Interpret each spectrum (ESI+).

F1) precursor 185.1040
99.0556 100 C4H7N2O+ (loss of C3H6N2O)
111.0445 14
112.0762 8 C6H10NO+ (loss of CH3N3O)
123.1172 7
149.0602 5
84.9599 5
88.9527 5
137.0602 5
123.0445 4
93.0704 4
107.0856 4
121.1015 4
108.9615 3
Ion formula C7H13N4O2+; adduct and structure open. RT 295 s.

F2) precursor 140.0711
96.0811 100 C6H10N+ (loss of CO2)
128.0197 61
72.0810 61
70.0654 49 C4H8N+ (loss of C3H2O2)
97.0652 39 C6H9O+ (loss of HNCO)
124.0761 35
56.0498 32 C3H6N+ (loss of C4H4O2)
125.0602 30
100.0761 28
100.0248 26
124.0872 24
84.0811 19 C5H10N+ (loss of C2O2)
114.1028 18
58.0657 17 C3H8N+ (loss of C4H2O2)
86.0604 17 C4H8NO+ (loss of C3H2O)
96.0893 16
68.0496 16 C4H6N+ (loss of C3H4O2)
105.0036 14
81.0450 13
56.9500 13
63.0393 11
114.0557 11 C5H8NO2+ (loss of C2H2)
114.0917 10
60.0451 9 C2H6NO+ (loss of C5H4O)
79.9463 9
Ion formula C7H10NO2+; adduct and structure open. RT 354 s.

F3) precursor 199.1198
100.0760 100 C5H10NO+ (loss of C3H5N3O)
142.0980 65 C6H12N3O+ (loss of C2H3NO)
74.0967 50 C4H12N+
199.1214 47 precursor
69.0701 13 C5H9+
163.0869 11
109.0763 10 C6H9N2+ (loss of C2H6N2O2)
181.0986 8
135.0923 6
111.1171 6
121.0764 4 C7H9N2+ (loss of CH6N2O2)
151.0869 4
72.0446 4
107.0857 4
93.0701 3
83.0858 3
Ion C8H15N4O2+, likely [M+H]+ of C8H14N4O2; structure open. RT 408 s.
Possible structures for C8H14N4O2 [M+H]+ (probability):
- Mebicar, CN1C(=O)N(C)C2C1N(C)C(=O)N2C 0.06
- CCN(CC)C(=O)Nc1nonc1C (in silico) 0.04
- something else 0.90

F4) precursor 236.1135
91.0545 100 C7H7+
146.0815 23 C6H12NO3+ (loss of C3H6O3)
90.0917 18 C4H12NO+
118.0864 11 C5H12NO2+
130.0875 7 C6H12NO2+
192.1020 6
72.0811 6 C4H10N+
196.0466 5
220.0972 5
58.0655 5 C3H8N+
202.0862 4
57.0340 3
Tentative composition C9H18NO6+. RT 409 s.

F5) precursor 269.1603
101.0601 100 C5H9O2+
57.0340 51 C3H5O+
89.0601 16 C4H9O2+
136.0618 13
59.0494 12 C3H7O+
137.0665 8
145.0865 8 C7H13O3+
163.0974 7 C7H15O4+
91.0752 5 C4H11O2+
198.8049 4
190.8144 4
163.0750 4
57.0702 4 C4H9+
183.0230 4
95.0856 4
69.0701 4
Ion C11H25O7+, likely [M+H]+ of C11H24O7; structure open. RT 435 s.
Possible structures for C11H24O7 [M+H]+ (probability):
- 1,3-bis[2-(2-hydroxyethoxy)ethoxy]propan-2-ol, OCCOCCOCC(O)COCCOCCO 0.21
- 2-[2-[2,3-bis(2-hydroxyethoxy)propoxy]ethoxy]ethanol, OCCOCCOCC(COCCO)OCCO 0.09
- 2-[2-[1,3-bis(2-hydroxyethoxy)propan-2-yloxy]ethoxy]ethanol, OCCOCCOC(COCCO)COCCO 0.07
- OCCOCCOCC(CO)OCCOCCO (in silico) 0.03
- something else 0.60

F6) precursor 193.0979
135.0445 100 C8H7O2+ (loss of C2H6N2)
58.0655 27 C3H8N+
158.0986 10
84.9602 8
132.1025 6
96.0685 5
107.0494 5 C7H7O+ (loss of C3H6N2O)
139.0871 4
176.0709 4
148.0762 3
129.9817 3
Ion formula C10H13N2O2+; adduct and structure open. RT 442 s.

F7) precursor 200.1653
130.0868 100 C6H12NO2+ (loss of C5H10)
100.0762 37 C5H10NO+
101.0793 32
74.0967 18 C4H12N+
111.0919 12
186.0619 11
75.0999 10
200.1662 9 precursor
182.1176 8
154.0865 6
165.0919 6
101.0738 6
168.0653 6
69.0703 5 C5H9+
112.0757 5 C6H10NO+ (loss of C5H12O)
Ion formula C11H22NO2+; adduct and structure open. RT 454 s.
Possible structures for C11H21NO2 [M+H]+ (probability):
- CCCC(C)NC1(C(=O)O)CCCC1 0.15
- something else 0.85

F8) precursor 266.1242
135.0809 100 C9H11O+
107.0495 55 C7H7O+
132.1023 45 C6H14NO2+
87.0443 4
The ion is best explained as C10H20NO7+. RT 468 s.

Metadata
Instrument: Q Exactive
Preparation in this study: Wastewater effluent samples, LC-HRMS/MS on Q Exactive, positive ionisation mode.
Method: positive mode LC-MS/MS Q Exactive
Material: wastewater effluent
Study: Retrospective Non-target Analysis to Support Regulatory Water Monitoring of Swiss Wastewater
